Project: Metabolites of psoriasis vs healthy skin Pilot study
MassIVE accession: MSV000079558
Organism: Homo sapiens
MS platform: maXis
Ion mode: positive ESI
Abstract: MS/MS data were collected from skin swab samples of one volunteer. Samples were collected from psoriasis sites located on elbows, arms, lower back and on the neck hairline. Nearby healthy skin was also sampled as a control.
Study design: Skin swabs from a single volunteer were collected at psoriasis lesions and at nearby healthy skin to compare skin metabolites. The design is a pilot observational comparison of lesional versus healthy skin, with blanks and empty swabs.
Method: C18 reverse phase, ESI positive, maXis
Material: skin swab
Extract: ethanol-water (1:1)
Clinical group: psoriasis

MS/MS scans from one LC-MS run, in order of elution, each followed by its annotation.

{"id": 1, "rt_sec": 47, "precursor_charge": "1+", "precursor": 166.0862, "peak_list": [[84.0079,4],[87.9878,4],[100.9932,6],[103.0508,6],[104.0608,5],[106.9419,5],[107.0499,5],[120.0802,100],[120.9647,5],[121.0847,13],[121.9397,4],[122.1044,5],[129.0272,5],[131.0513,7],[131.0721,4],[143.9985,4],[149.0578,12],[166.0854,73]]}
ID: Ion formula C9H12NO2+; adduct and structure open. (p = 1.00).
Chance of each structure: 30% Cinnamic acid, O=C(O)C=Cc1ccccc1 as [M+NH4]+; 12% Phenylalanine, NC(Cc1ccccc1)C(=O)O as [M+H]+; 58% none of these
Peak assignments: 84.0079 C3H2NO2+ (C6H10 lost); 107.0499 C7H7O+ (C2H5NO lost); 120.0802 C8H10N+ (CH2O2 lost); 166.0854 precursor

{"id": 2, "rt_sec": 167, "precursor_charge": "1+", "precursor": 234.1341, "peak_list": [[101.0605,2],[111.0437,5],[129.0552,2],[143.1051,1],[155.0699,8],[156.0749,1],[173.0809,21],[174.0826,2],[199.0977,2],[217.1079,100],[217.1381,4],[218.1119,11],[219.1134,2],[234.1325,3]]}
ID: Ion formula C10H20NO5+; adduct and structure open. (p = 1.00).
Peak assignments: 111.0437 C6H7O2+ (C4H13NO3 lost); 155.0699 C8H11O3+ (C2H9NO2 lost); 173.0809 C8H13O4+ (C2H7NO lost); 217.1079 C10H17O5+ (NH3 lost); 234.1325 precursor

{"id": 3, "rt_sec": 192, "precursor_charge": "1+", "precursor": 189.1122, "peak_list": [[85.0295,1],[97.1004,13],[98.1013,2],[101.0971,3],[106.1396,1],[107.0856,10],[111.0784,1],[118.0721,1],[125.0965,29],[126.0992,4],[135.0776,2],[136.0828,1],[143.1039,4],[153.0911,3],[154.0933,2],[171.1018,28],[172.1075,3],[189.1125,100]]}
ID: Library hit: Azelaic acid; C9H16O4; [M+H]+; O=C(O)CCCCCCCC(=O)O. In shorthand, FA 9:1;O2.
Peak assignments: 97.1004 C7H13+ (C2H4O4 lost); 107.0856 C8H11+ (CH6O4 lost); 125.0965 C8H13O+ (CH2O2 + H2O lost); 153.0911 C9H13O2+ (2 H2O lost); 171.1018 C9H15O3+ (H2O lost); 189.1125 precursor

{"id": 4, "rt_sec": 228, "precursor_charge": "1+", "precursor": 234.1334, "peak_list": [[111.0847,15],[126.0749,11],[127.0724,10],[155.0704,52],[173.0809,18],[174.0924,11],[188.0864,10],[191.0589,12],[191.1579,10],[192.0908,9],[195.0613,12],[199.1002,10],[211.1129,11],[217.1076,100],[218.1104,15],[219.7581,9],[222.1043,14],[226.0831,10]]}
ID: Ion formula C10H20NO5+; adduct and structure open. (p = 0.98).
Peak assignments: 155.0704 C8H11O3+ (C2H9NO2 lost); 173.0809 C8H13O4+ (C2H7NO lost); 217.1076 C10H17O5+ (NH3 lost)

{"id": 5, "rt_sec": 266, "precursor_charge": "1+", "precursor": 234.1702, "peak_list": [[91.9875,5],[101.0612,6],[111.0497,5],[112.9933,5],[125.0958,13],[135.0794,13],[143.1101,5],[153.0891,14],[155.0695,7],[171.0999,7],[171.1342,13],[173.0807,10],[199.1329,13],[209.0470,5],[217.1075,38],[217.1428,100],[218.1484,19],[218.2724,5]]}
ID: Ion formula C11H24NO4+; adduct and structure open. (p = 0.98).
Peak assignments: 125.0958 C8H13O+ (C3H11NO3 lost); 135.0794 C9H11O+ (C2H13NO3 lost); 199.1329 C11H19O3+ (H2O + NH3 lost); 217.1428 C11H21O4+ (NH3 lost)

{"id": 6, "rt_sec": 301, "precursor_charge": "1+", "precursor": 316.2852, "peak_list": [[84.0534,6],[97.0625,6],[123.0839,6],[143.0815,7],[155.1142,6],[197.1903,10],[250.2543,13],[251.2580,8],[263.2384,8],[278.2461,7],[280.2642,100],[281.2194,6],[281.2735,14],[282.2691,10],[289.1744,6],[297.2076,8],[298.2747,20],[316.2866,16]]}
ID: Ion formula C18H38NO3+; adduct and structure open. (p = 0.99).
Chance of each structure: 24% FA 18:1+1O, CCCCCCCCC1OC1CCCCCCCC(=O)O as [M+NH4]+; 5% Prosopine, CC(O)CCCCCCCCCCC1CCC(O)C(CO)N1 as [M+H]+; 71% none of these
Peak assignments: 197.1903 C13H25O+ (C5H13NO2 lost); 280.2642 C18H34NO+ (2 H2O lost); 298.2747 C18H36NO2+ (H2O lost); 316.2866 precursor

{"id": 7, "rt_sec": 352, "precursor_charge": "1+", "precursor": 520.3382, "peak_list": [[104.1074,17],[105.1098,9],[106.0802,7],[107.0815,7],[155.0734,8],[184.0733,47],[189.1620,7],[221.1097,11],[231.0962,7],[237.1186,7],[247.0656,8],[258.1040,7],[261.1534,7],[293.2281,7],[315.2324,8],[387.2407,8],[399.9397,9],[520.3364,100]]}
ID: Lipid: LPC 18:2 (C26H50NO7P, [M+H]+). The chain is known only by its carbons and double bonds.
Peak assignments: 104.1074 C5H14NO+; 155.0734 C11H9N+•; 184.0733 C5H15NO4P+; 520.3364 precursor

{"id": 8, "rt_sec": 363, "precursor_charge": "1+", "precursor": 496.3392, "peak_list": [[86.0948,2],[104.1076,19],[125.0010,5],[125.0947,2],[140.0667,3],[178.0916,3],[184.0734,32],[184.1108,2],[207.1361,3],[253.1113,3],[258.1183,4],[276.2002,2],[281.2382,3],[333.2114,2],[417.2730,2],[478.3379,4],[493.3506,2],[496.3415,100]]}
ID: lysophosphatidylcholine; LPC 16:0; C24H50NO7P; [M+H]+. The spectrum gives chain length, not branching or attachment site.
Peak assignments: 104.1076 C5H14NO+; 184.0734 C5H15NO4P+; 496.3415 precursor

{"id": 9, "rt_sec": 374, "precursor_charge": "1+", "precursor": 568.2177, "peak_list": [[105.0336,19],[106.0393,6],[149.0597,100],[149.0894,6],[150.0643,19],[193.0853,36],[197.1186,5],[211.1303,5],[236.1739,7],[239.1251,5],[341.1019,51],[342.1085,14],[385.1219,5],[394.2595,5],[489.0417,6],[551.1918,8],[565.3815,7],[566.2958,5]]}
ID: Ion C30H34NO10+, likely [M+NH4]+ of C30H30O10; structure open. Class: Benzene and substituted derivatives. (p = 0.90).
Chance of each structure for C30H30O10 [M+NH4]+: 15% O=C(OCCOCCOC(=O)c1ccccc1C(=O)OCCOCCOC(=O)c1ccccc1)c1ccccc1 (in silico); 6% O=C(OCCOCCOC(=O)c1ccc(C(=O)OCCOCCOC(=O)c2ccccc2)cc1)c1ccccc1 (in silico); 79% none of these
Peak assignments: 105.0336 C7H5O+; 149.0597 C9H9O2+; 193.0853 C11H13O3+; 341.1019 C19H17O6+; 342.1085 C19H18O6+•; 551.1918 C30H31O10+ (NH3 lost)

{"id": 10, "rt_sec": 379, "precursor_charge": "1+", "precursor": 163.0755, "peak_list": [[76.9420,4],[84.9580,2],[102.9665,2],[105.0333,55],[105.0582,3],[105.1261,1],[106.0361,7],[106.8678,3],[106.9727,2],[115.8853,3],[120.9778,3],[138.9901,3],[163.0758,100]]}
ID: Ion formula C10H11O2+; adduct and structure open. Possibly formed in the source. (p = 0.98).
Peak assignments: 105.0333 C7H5O+ (C3H6O lost); 163.0758 precursor

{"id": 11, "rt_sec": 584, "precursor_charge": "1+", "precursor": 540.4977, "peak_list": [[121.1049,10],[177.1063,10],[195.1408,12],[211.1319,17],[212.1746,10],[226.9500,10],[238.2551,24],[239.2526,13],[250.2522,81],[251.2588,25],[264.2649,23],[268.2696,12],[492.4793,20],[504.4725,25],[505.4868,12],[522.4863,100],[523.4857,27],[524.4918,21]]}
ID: Ion formula C33H66NO4+; adduct and structure open. (p = 0.93).
Peak assignments: 211.1319 C12H19O3+; 250.2522 C17H32N+; 492.4793 C32H62NO2+ (CH4O2 lost); 522.4863 C33H64NO3+ (H2O lost)
